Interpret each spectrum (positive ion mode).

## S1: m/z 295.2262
55.055 (270)[C4H7+] 57.070 (501)[C4H9+] 67.055 (528)[C5H7+] 69.070 (392)[C5H9+] 71.086 (442)[C5H11+] 79.054 (344)[C6H7+] 81.070 (596)[C6H9+] 83.086 (219)[C6H11+] 91.054 (295)[C7H7+] 93.070 (507)[C7H9+] 95.049 (453)[C6H7O+] 95.085 (527)[C7H11+] 99.080 (255)[C6H11O+] 105.070 (286)[C8H9+] 107.086 (402)[C8H11+] 109.101 (402)[C8H13+] 119.085 (347)[C9H11+] 121.101 (268) 125.096 (238) 127.112 (250)[C8H15O+] 133.101 (470) 135.117 (223)[C10H15+] 147.117 (234)[C11H15+] 151.112 (891)[C10H15O+] 152.115 (262) 165.127 (240)[C11H17O+] 277.216 (999)[C18H29O2+ loss of H2O] 295.226 (698)[precursor]
Interpretation: Ion formula C18H31O3+; adduct and structure open. (p = 1.00). RT 395 s.

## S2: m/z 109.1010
53.039 (35) 55.055 (81)[C4H7+ loss of C4H6] 65.039 (39) 67.055 (999)[C5H7+ loss of C3H6] 68.058 (26) 69.070 (36) 77.999 (21) 79.054 (252)[C6H7+ loss of C2H6] 80.058 (26) 81.034 (31) 81.070 (532)[C6H9+ loss of C2H4] 86.006 (29) 87.004 (311) 91.054 (56) 92.058 (31) 94.041 (32) 96.009 (39) 107.086 (40) 109.101 (918)[precursor]
Interpretation: Ion formula C8H13+; adduct and structure open. (p = 1.00). RT 398 s.

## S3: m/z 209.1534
67.055 (256)[C5H7+] 69.034 (327)[C4H5O+] 71.049 (547)[C4H7O+] 81.070 (507)[C6H9+] 85.065 (283)[C5H9O+] 93.070 (658)[C7H9+] 95.049 (250)[C6H7O+] 95.086 (618)[C7H11+] 97.065 (437)[C6H9O+] 99.044 (326)[C5H7O2+] 107.085 (706)[C8H11+] 109.065 (307)[C7H9O+] 109.101 (418)[C8H13+] 121.101 (693) 123.080 (877) 125.060 (444)[C7H9O2+ loss of C6H12] 131.086 (323)[C10H11+ loss of C3H10O2] 133.101 (472) 135.117 (335)[C10H15+ loss of C3H6O2] 145.101 (313)[C11H13+ loss of C2H8O2] 149.096 (599)[C10H13O+ loss of C3H8O] 149.133 (284)[C11H17+ loss of C2H4O2] 151.112 (973)[C10H15O+ loss of C3H6O] 163.112 (376)[C11H15O+ loss of C2H6O] 173.133 (324)[C13H17+ loss of 2 H2O] 191.107 (250) 191.143 (370)[C13H19O+ loss of H2O] 209.153 (999)[precursor]
Interpretation: Ion formula C13H21O2+; adduct and structure open. (p = 1.00). RT 399 s.

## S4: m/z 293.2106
55.055 (117)[C4H7+] 67.055 (141)[C5H7+] 71.086 (160)[C5H11+] 81.070 (233)[C6H9+] 91.054 (100)[C7H7+] 93.070 (174)[C7H9+] 95.049 (390)[C6H7O+] 95.085 (244)[C7H11+] 99.080 (171)[C6H11O+] 105.070 (108)[C8H9+] 107.085 (124)[C8H11+] 109.101 (145)[C8H13+] 119.086 (115)[C9H11+] 121.101 (101) 123.080 (123) 131.086 (120)[C10H11+] 133.101 (101) 137.096 (94)[C9H13O+] 145.101 (121)[C11H13+] 149.096 (253)[C10H13O+] 151.112 (838)[C10H15O+] 159.118 (91)[C12H15+] 163.112 (198)[C11H15O+] 165.128 (89)[C11H17O+] 177.128 (149)[C12H17O+] 223.132 (119)[C13H19O3+ loss of C5H10] 275.200 (243)[C18H27O2+ loss of H2O] 293.211 (999)[precursor]
Interpretation: Ion formula C18H29O3+; adduct and structure open. (p = 1.00). RT 402 s.

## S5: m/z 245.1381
55.055 (216)[C4H7+] 57.034 (111)[C3H5O+] 67.055 (165)[C5H7+] 79.054 (119)[C6H7+] 81.070 (135)[C6H9+] 83.086 (275)[C6H11+] 91.054 (86) 93.070 (148)[C7H9+] 95.086 (96) 97.101 (773)[C7H13+] 105.070 (80) 107.085 (301)[C8H11+] 109.101 (87)[C8H13+] 119.086 (106) 121.101 (86) 125.096 (999) 133.101 (179) 135.080 (90) 147.117 (114) 153.091 (83)[C9H13O2+ loss of C3H8O3] 157.101 (85) 159.117 (92) 161.132 (115) 171.102 (156)[C9H15O3+ loss of C3H6O2] 171.116 (72) 175.148 (82) 189.112 (773)[C9H17O4+ loss of C3H4O] 245.135 (484)
Interpretation: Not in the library, but it fragments like Diethyl 2-methyl-3-oxosuccinate (CCOC(=O)C(=O)C(C)C(=O)OCC) offset by +42.0470 = +C3H6. Ion C12H21O5+, neutral C12H20O5. The link is tentative. RT 409 s.

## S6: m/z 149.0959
55.018 (37)[C3H3O+ loss of C7H10] 55.055 (31)[C4H7+ loss of C6H6O] 65.039 (53)[C5H5+ loss of C5H8O] 67.055 (42)[C5H7+ loss of C5H6O] 69.034 (41)[C4H5O+ loss of C6H8] 69.070 (75)[C5H9+ loss of C5H4O] 79.054 (148)[C6H7+ loss of C4H6O] 81.070 (138)[C6H9+ loss of C4H4O] 91.054 (110)[C7H7+ loss of C3H6O] 92.058 (14) 93.033 (36)[C6H5O+ loss of C4H8] 93.070 (408)[C7H9+ loss of C3H4O] 95.049 (16) 95.085 (12) 103.054 (12) 105.033 (304)[C7H5O+ loss of C3H8] 105.070 (72)[C8H9+ loss of C2H4O] 106.073 (18) 107.049 (62)[C7H7O+ loss of C3H6] 107.086 (343)[C8H11+ loss of C2H2O] 108.089 (16) 109.065 (15) 111.044 (14) 121.028 (216) 121.065 (101)[C8H9O+ loss of C2H4] 121.101 (239) 131.085 (142)[C10H11+ loss of H2O] 149.096 (999)[precursor]
Interpretation: Ion formula C10H13O+; adduct and structure open. (p = 1.00). RT 410 s.

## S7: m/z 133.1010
55.055 (27) 79.054 (50)[C6H7+ loss of C4H6] 91.054 (312)[C7H7+ loss of C3H6] 92.058 (42) 93.070 (34)[C7H9+ loss of C3H4] 103.054 (31) 105.070 (854)[C8H9+ loss of C2H4] 106.073 (32) 115.054 (26) 131.085 (78) 133.101 (999)
Interpretation: Ion formula C10H13+; adduct and structure open. Possibly formed in the source. (p = 1.00). RT 411 s.

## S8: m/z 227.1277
55.055 (150)[C4H7+] 57.034 (36)[C3H5O+] 67.055 (196)[C5H7+] 69.034 (37)[C4H5O+] 69.070 (61)[C5H9+] 71.049 (32)[C4H7O+] 71.086 (14) 79.054 (105)[C6H7+] 81.070 (84)[C6H9+] 83.049 (15) 83.086 (103)[C6H11+] 91.054 (17) 93.070 (74)[C7H9+] 97.101 (479)[C7H13+] 99.080 (28)[C6H11O+] 107.086 (185)[C8H11+] 109.101 (107)[C8H13+] 111.080 (16) 125.096 (523) 135.080 (67) 143.107 (38)[C8H15O2+ loss of C4H4O2] 151.112 (34)[C10H15O+ loss of C2H4O3] 153.091 (57)[C9H13O2+ loss of C3H6O2] 157.101 (18) 171.102 (83)[C9H15O3+ loss of C3H4O] 171.116 (16) 189.112 (312)[C9H17O4+ loss of C3H2] 227.128 (999)[precursor]
Interpretation: Ion formula C12H19O4+; adduct and structure open. (p = 1.00). RT 414 s.

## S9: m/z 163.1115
53.039 (23) 55.018 (50)[C3H3O+] 67.054 (53)[C5H7+ loss of C6H8O] 69.034 (28) 69.070 (50)[C5H9+ loss of C6H6O] 72.937 (191) 79.054 (129)[C6H7+ loss of C5H8O] 81.070 (132)[C6H9+ loss of C5H6O] 90.948 (66) 91.054 (87)[C7H7+ loss of C4H8O] 93.070 (255)[C7H9+ loss of C4H6O] 95.049 (66)[C6H7O+ loss of C5H8] 95.085 (77)[C7H11+ loss of C4H4O] 105.034 (867)[C7H5O+ loss of C4H10] 105.070 (122)[C8H9+ loss of C3H6O] 106.037 (55) 107.049 (83)[C7H7O+ loss of C4H8] 107.086 (378)[C8H11+ loss of C3H4O] 113.964 (607) 117.069 (71)[C9H9+ loss of C2H6O] 119.085 (86)[C9H11+ loss of C2H4O] 121.065 (103)[C8H9O+ loss of C3H6] 121.101 (200) 131.974 (299) 135.080 (117) 135.117 (124)[C10H15+ loss of CO] 145.101 (187)[C11H13+ loss of H2O] 163.112 (999)[precursor]
Interpretation: Ion formula C11H15O+; adduct and structure open. (p = 1.00). RT 414 s.

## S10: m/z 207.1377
67.054 (119)[C5H7+] 81.070 (223)[C6H9+] 93.070 (130)[C7H9+] 95.049 (160)[C6H7O+] 95.086 (278)[C7H11+] 105.070 (150)[C8H9+] 107.085 (173)[C8H11+] 109.065 (160)[C7H9O+ loss of C6H10O] 109.101 (116)[C8H13+ loss of C5H6O2] 115.964 (261) 119.086 (220)[C9H11+ loss of C4H8O2] 121.065 (124)[C8H9O+ loss of C5H10O] 121.101 (127) 123.080 (129) 133.101 (195) 133.975 (120) 137.096 (115)[C9H13O+ loss of C4H6O] 147.080 (117)[C10H11O+ loss of C3H8O] 147.117 (219)[C11H15+ loss of C2H4O2] 149.096 (385)[C10H13O+ loss of C3H6O] 151.112 (410)[C10H15O+ loss of C3H4O] 161.096 (108)[C11H13O+ loss of C2H6O] 161.132 (139)[C12H17+ loss of CH2O2] 163.112 (68)[C11H15O+ loss of C2H4O] 165.127 (115)[C11H17O+ loss of C2H2O] 189.127 (187)[C13H17O+ loss of H2O] 189.163 (69) 207.138 (999)[precursor]
Interpretation: Ion formula C13H19O2+; adduct and structure open. (p = 0.98). RT 416 s.

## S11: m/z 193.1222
55.055 (51)[C4H7+] 67.055 (117)[C5H7+] 79.055 (111)[C6H7+] 81.034 (137)[C5H5O+] 81.070 (181)[C6H9+] 93.070 (111)[C7H9+] 95.049 (133)[C6H7O+ loss of C6H10O] 95.085 (194)[C7H11+ loss of C5H6O2] 105.070 (235)[C8H9+ loss of C4H8O2] 107.086 (264)[C8H11+ loss of C4H6O2] 109.065 (115)[C7H9O+ loss of C5H8O] 109.101 (141)[C8H13+ loss of C4H4O2] 119.086 (234)[C9H11+ loss of C3H6O2] 121.101 (51) 123.044 (106)[C7H7O2+ loss of C5H10] 123.080 (109) 133.101 (362) 135.044 (258)[C8H7O2+ loss of C4H10] 135.080 (125) 135.117 (109)[C10H15+ loss of C2H2O2] 147.117 (259)[C11H15+ loss of CH2O2] 149.096 (111)[C10H13O+ loss of C2H4O] 151.112 (48)[C10H15O+ loss of C2H2O] 157.101 (47)[C12H13+ loss of 2 H2O] 165.127 (47)[C11H17O+ loss of CO] 175.112 (96)[C12H15O+ loss of H2O] 175.148 (149) 193.122 (999)[precursor]
Interpretation: Ion formula C12H17O2+; adduct and structure open. (p = 1.00). RT 418 s.

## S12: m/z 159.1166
54.028 (8) 67.055 (9) 76.933 (53) 91.054 (59)[C7H7+ loss of C5H8] 94.944 (17) 95.086 (16)[C7H11+ loss of C5H4] 97.065 (11) 102.091 (48) 105.070 (60)[C8H9+ loss of C4H6] 117.070 (127)[C9H9+ loss of C3H6] 117.960 (126) 119.085 (24)[C9H11+ loss of C3H4] 129.070 (47)[C10H9+ loss of C2H6] 130.078 (23) 131.085 (308)[C10H11+ loss of C2H4] 135.970 (65) 143.081 (11) 144.093 (77)[C11H12+•] 152.838 (11) 157.101 (21) 159.117 (999)[precursor]
Interpretation: Ion formula C12H15+; adduct and structure open. (p = 1.00). RT 422 s.

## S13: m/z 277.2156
55.055 (165)[C4H7+] 67.055 (261)[C5H7+] 69.070 (154)[C5H9+] 71.086 (85)[C5H11+] 79.054 (296)[C6H7+] 81.070 (442)[C6H9+] 91.054 (142)[C7H7+] 93.070 (562)[C7H9+] 95.085 (457)[C7H11+] 99.081 (156)[C6H11O+] 105.070 (279)[C8H9+] 107.086 (412)[C8H11+] 109.065 (154)[C7H9O+] 109.101 (330)[C8H13+] 111.080 (77)[C7H11O+] 119.086 (141)[C9H11+] 121.101 (336) 131.086 (144)[C10H11+] 133.101 (318) 135.117 (246)[C10H15+] 147.117 (168)[C11H15+] 149.096 (171)[C10H13O+] 149.133 (245)[C11H17+] 161.132 (78)[C12H17+] 163.112 (82)[C11H15O+] 259.169 (149) 259.243 (177) 277.216 (999)[precursor]
Interpretation: Ion formula C18H29O2+; adduct and structure open. (p = 1.00). RT 426 s.

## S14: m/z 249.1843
55.055 (136)[C4H7+] 69.070 (162)[C5H9+] 71.086 (195)[C5H11+] 79.054 (127)[C6H7+] 81.070 (415)[C6H9+] 91.054 (129)[C7H7+] 93.070 (412)[C7H9+] 95.086 (517)[C7H11+] 105.070 (290)[C8H9+] 107.086 (195)[C8H11+] 109.101 (331)[C8H13+] 119.086 (178)[C9H11+] 121.101 (176) 123.117 (129)[C9H15+] 124.086 (123) 133.065 (138)[C9H9O+] 133.101 (183) 135.117 (140)[C10H15+] 137.096 (130)[C9H13O+] 147.080 (142)[C10H11O+] 147.117 (125)[C11H15+] 151.111 (143)[C10H15O+ loss of C6H10O] 161.096 (154)[C11H13O+ loss of C5H12O] 161.132 (153)[C12H17+ loss of C4H8O2] 163.112 (817)[C11H15O+ loss of C5H10O] 191.107 (130)[C12H15O2+ loss of C4H10] 231.209 (128) 249.185 (999)[precursor]
Interpretation: Ion formula C16H25O2+; adduct and structure open. (p = 1.00). RT 427 s.

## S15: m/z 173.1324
65.982 (20) 67.054 (31)[C5H7+] 81.070 (41)[C6H9+ loss of C7H8] 89.070 (22) 90.903 (35) 91.054 (36)[C7H7+ loss of C6H10] 93.070 (26)[C7H9+ loss of C6H8] 105.070 (54)[C8H9+ loss of C5H8] 117.070 (52)[C9H9+ loss of C4H8] 118.968 (33) 119.086 (21)[C9H11+ loss of C4H6] 131.085 (463)[C10H11+ loss of C3H6] 131.929 (45) 132.080 (27) 132.089 (27) 143.086 (29)[C11H11+ loss of C2H6] 145.101 (409)[C11H13+ loss of C2H4] 149.940 (166) 158.109 (110)[C12H14+•] 173.132 (999)[precursor]
Interpretation: Ion formula C13H17+; adduct and structure open. (p = 0.99). RT 439 s.

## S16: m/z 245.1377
55.055 (290)[C4H7+] 57.034 (172)[C3H5O+] 67.054 (238)[C5H7+] 69.070 (88)[C5H9+] 79.054 (167)[C6H7+] 81.070 (158)[C6H9+] 83.086 (262)[C6H11+] 91.054 (60) 93.070 (212)[C7H9+] 95.085 (192) 97.101 (876)[C7H13+] 105.070 (93) 107.085 (350)[C8H11+] 109.101 (79)[C8H13+] 119.085 (81) 121.101 (63) 125.096 (999) 133.101 (198) 145.101 (80) 147.117 (221) 157.101 (101) 159.117 (80) 161.132 (198) 171.102 (178)[C9H15O3+ loss of C3H6O2] 175.148 (189) 185.132 (98) 189.112 (826)[C9H17O4+ loss of C3H4O] 245.134 (499)
Interpretation: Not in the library, but it fragments like Diethyl 2-methyl-3-oxosuccinate (CCOC(=O)C(=O)C(C)C(=O)OCC) offset by +42.0470 = +C3H6. Ion C12H21O5+, neutral C12H20O5. The formula is firmer than the structure. RT 440 s.

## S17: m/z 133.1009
79.054 (23) 89.002 (18) 91.054 (312)[C7H7+ loss of C3H6] 92.057 (23) 93.070 (21) 103.054 (22) 105.070 (772)[C8H9+ loss of C2H4] 106.073 (21) 131.085 (80) 133.101 (999)
Interpretation: Ion formula C10H13+; adduct and structure open. (p = 1.00). RT 442 s.

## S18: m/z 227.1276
55.055 (211)[C4H7+] 57.033 (21) 67.055 (254)[C5H7+] 69.034 (36)[C4H5O+] 69.070 (79)[C5H9+] 79.054 (121)[C6H7+] 81.070 (111)[C6H9+] 83.086 (136)[C6H11+] 93.070 (46)[C7H9+] 97.101 (564)[C7H13+] 107.085 (166)[C8H11+] 109.101 (144)[C8H13+] 111.080 (29)[C7H11O+] 117.069 (26) 123.080 (35) 125.096 (702) 131.085 (26) 135.080 (93) 135.117 (23) 149.095 (28) 149.132 (23) 151.112 (32)[C10H15O+ loss of C2H4O3] 153.091 (45)[C9H13O2+ loss of C3H6O2] 171.101 (88)[C9H15O3+ loss of C3H4O] 171.116 (45) 185.132 (23) 189.112 (277)[C9H17O4+ loss of C3H2] 227.127 (999)[precursor]
Interpretation: Ion formula C12H19O4+; adduct and structure open. (p = 1.00). RT 445 s.

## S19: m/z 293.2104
55.055 (261)[C4H7+] 57.070 (221)[C4H9+] 67.054 (330)[C5H7+] 69.070 (387)[C5H9+] 71.049 (148)[C4H7O+] 71.086 (228)[C5H11+] 79.054 (161)[C6H7+] 81.070 (454)[C6H9+] 83.086 (319)[C6H11+] 93.070 (296)[C7H9+] 95.049 (321)[C6H7O+] 95.085 (524)[C7H11+] 97.065 (91)[C6H9O+] 97.101 (333)[C7H13+] 107.085 (199)[C8H11+] 109.101 (343)[C8H13+] 121.101 (280) 123.081 (86) 123.117 (80)[C9H15+] 135.117 (249)[C10H15+] 145.101 (81)[C11H13+] 149.096 (168)[C10H13O+] 151.112 (492)[C10H15O+] 159.117 (141)[C12H15+] 163.112 (167)[C11H15O+] 275.201 (220) 275.273 (227) 293.211 (999)[precursor]
Interpretation: Ion formula C18H29O3+; adduct and structure open. (p = 1.00). RT 456 s.

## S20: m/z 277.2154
57.070 (93)[C4H9+] 67.054 (164)[C5H7+] 69.070 (117)[C5H9+] 71.086 (119)[C5H11+] 79.054 (340)[C6H7+] 81.070 (542)[C6H9+] 91.054 (135)[C7H7+] 93.070 (608)[C7H9+] 95.049 (102)[C6H7O+] 95.086 (447)[C7H11+] 105.070 (149)[C8H9+] 107.085 (317)[C8H11+] 109.065 (107)[C7H9O+] 109.101 (435)[C8H13+] 111.081 (104)[C7H11O+] 119.085 (122)[C9H11+] 121.101 (368) 133.101 (301) 135.117 (347)[C10H15+] 137.096 (104)[C9H13O+] 147.116 (105)[C11H15+] 149.133 (120)[C11H17+] 161.132 (140)[C12H17+] 163.111 (106)[C11H15O+] 173.133 (105)[C13H17+] 175.112 (100)[C12H15O+] 259.168 (98) 277.216 (999)[precursor]
Interpretation: Ion formula C18H29O2+; adduct and structure open. (p = 1.00). RT 458 s.

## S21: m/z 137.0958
55.018 (26)[C3H3O+ loss of C6H10] 55.055 (37)[C4H7+ loss of C5H6O] 67.055 (416)[C5H7+ loss of C4H6O] 71.941 (36) 79.054 (82)[C6H7+ loss of C3H6O] 81.070 (529)[C6H9+ loss of C3H4O] 89.950 (45) 91.054 (56)[C7H7+ loss of C2H6O] 93.070 (155)[C7H9+ loss of C2H4O] 95.049 (206)[C6H7O+ loss of C3H6] 95.060 (33) 95.086 (554)[C7H11+ loss of C2H2O] 100.874 (35) 101.874 (34) 109.065 (146)[C7H9O+ loss of C2H4] 109.076 (36) 109.101 (323)[C8H13+ loss of CO] 112.966 (57) 119.085 (61)[C9H11+ loss of H2O] 122.073 (43) 137.096 (999)[precursor]
Interpretation: Ion formula C9H13O+; adduct and structure open. (p = 1.00). RT 465 s.
Chance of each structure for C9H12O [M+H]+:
4-Ethyl-2-methylphenol, CCc1ccc(O)c(C)c1 (0.05)
2-Ethyl-6-methylphenol, CCc1cccc(C)c1O (0.04)
Cc1ccc(C(C)O)cc1 (0.04)
2-Ethyl-4-methylphenol, CCc1cc(C)ccc1O (0.03)
none of these (0.84)

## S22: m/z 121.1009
53.039 (133)[C4H5+ loss of C5H8] 67.055 (39) 70.942 (126) 71.941 (112) 79.054 (328)[C6H7+ loss of C3H6] 81.034 (24) 83.935 (26) 91.054 (300)[C7H7+ loss of C2H6] 92.058 (35) 93.070 (999)[C7H9+ loss of C2H4] 95.049 (60) 95.060 (44) 103.054 (39) 105.070 (380)[C8H9+ loss of CH4] 121.101 (720)
Interpretation: Ion formula C9H13+; adduct and structure open. (p = 1.00). RT 465 s.

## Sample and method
Source: Homo sapiens
Mass spectrometer: Q Exactive
Method: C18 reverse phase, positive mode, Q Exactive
Time: visit 2
Treatment: sleep restriction/sleep loss
Extract: ethanol-water (9:1)
Material: stool
Dataset: ONR Primary - Stool
